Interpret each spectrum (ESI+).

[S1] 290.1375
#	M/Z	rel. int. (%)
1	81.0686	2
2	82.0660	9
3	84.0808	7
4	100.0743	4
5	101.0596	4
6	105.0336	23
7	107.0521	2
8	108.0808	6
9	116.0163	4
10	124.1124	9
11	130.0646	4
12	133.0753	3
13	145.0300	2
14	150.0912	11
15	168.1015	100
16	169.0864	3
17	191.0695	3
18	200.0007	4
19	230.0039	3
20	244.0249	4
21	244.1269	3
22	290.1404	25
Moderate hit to Benzoylecgonine, CN1C2CCC1C(C(=O)O)C(OC(=O)c1ccccc1)C2; C16H19NO4 as [M+H]+. The formula is firmer than the structure. Compound class: Benzene and substituted derivatives.
Assigned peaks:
82.0660 C5H8N+
100.0743 C5H10NO+ (C11H10O3 lost)
105.0336 C7H5O+ (C9H15NO3 lost)
124.1124 C8H14N+ (C8H6O4 lost)
150.0912 C9H12NO+ (C7H8O3 lost)
168.1015 C9H14NO2+ (C7H6O2 lost)
290.1404 C16H20NO4+ precursor

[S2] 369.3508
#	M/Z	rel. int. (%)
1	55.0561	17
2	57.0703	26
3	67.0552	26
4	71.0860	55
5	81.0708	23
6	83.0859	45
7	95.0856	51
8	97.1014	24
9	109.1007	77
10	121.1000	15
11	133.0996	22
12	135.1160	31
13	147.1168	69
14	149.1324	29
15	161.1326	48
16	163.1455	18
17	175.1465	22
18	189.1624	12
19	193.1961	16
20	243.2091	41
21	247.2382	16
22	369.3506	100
Level 4: C27H45+.
Assigned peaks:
57.0703 C4H9+
67.0552 C5H7+
71.0860 C5H11+
81.0708 C6H9+
83.0859 C6H11+
95.0856 C7H11+
97.1014 C7H13+
109.1007 C8H13+
121.1000 C9H13+
135.1160 C10H15+
147.1168 C11H15+
149.1324 C11H17+
161.1326 C12H17+
175.1465 C13H19+ (C14H26 lost)
189.1624 C14H21+ (C13H24 lost)
193.1961 C14H25+ (C13H20 lost)
243.2091 C18H27+ (C9H18 lost)
369.3506 C27H45+ precursor

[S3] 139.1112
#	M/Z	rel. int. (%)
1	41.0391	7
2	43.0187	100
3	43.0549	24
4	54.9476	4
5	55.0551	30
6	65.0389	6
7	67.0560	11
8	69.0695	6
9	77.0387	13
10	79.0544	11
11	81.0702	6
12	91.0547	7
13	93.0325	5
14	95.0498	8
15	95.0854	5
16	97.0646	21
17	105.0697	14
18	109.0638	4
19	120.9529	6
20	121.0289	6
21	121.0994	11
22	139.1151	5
Ion formula C9H15O+; adduct and structure open. Estimated probability 0.95.
Assigned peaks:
41.0391 C3H5+ (C6H10O lost)
43.0187 C2H3O+ (C7H12 lost)
43.0549 C3H7+ (C6H8O lost)
55.0551 C4H7+ (C5H8O lost)
65.0389 C5H5+ (C4H10O lost)
69.0695 C5H9+ (C4H6O lost)
77.0387 C6H5+ (C3H10O lost)
79.0544 C6H7+ (C3H8O lost)
81.0702 C6H9+ (C3H6O lost)
91.0547 C7H7+ (C2H8O lost)
95.0498 C6H7O+ (C3H8 lost)
95.0854 C7H11+ (C2H4O lost)
97.0646 C6H9O+ (C3H6 lost)
105.0697 C8H9+ (CH6O lost)
109.0638 C7H9O+ (C2H6 lost)

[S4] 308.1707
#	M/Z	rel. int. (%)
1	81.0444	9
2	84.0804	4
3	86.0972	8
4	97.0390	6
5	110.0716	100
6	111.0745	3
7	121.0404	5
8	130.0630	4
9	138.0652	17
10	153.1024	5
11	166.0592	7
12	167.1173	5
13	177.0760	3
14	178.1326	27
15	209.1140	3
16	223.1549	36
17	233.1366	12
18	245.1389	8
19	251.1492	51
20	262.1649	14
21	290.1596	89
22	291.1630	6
Ion C14H22N5O3+, likely [M+H]+ of C14H21N5O3; structure open. Likely class: Carboxylic acids and derivatives. Estimated probability 0.93.
Chance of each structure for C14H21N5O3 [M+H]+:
CC(C)CC1NC(=O)CNC(=O)C(Cc2cnc[nH]2)NC1=O (in silico): 11%
CC(C)CC1NC(=O)C(Cc2cnc[nH]2)NC(=O)CNC1=O (in silico): 9%
something else: 80%
Assigned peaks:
81.0444 C4H5N2+
86.0972 C5H12N+
97.0390 C4H5N2O+
110.0716 C5H8N3+ (C9H14N2O3 lost)
121.0404 C6H5N2O+ (C8H17N3O2 lost)
138.0652 C6H8N3O+ (C8H14N2O2 lost)
153.1024 C8H13N2O+ (C6H9N3O2 lost)
167.1173 C9H15N2O+ (C5H7N3O2 lost)
178.1326 C10H16N3+ (C4H6N2O3 lost)
223.1549 C11H19N4O+ (C3H3NO2 lost)
245.1389 C13H17N4O+ (CH5NO2 lost)
251.1492 C12H19N4O2+ (C2H3NO lost)
262.1649 C13H20N5O+ (CH2O2 lost)
290.1596 C14H20N5O2+ (H2O lost)

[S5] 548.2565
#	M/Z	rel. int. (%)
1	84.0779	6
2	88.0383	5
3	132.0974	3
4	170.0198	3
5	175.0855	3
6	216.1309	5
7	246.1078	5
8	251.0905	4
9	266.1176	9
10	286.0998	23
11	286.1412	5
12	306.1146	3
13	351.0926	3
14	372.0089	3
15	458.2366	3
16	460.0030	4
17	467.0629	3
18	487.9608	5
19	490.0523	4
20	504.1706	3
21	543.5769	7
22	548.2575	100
Unassigned.

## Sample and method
Organism: Homo sapiens
Mass spectrometer: 6545 Q-TOF LC/MS
Title: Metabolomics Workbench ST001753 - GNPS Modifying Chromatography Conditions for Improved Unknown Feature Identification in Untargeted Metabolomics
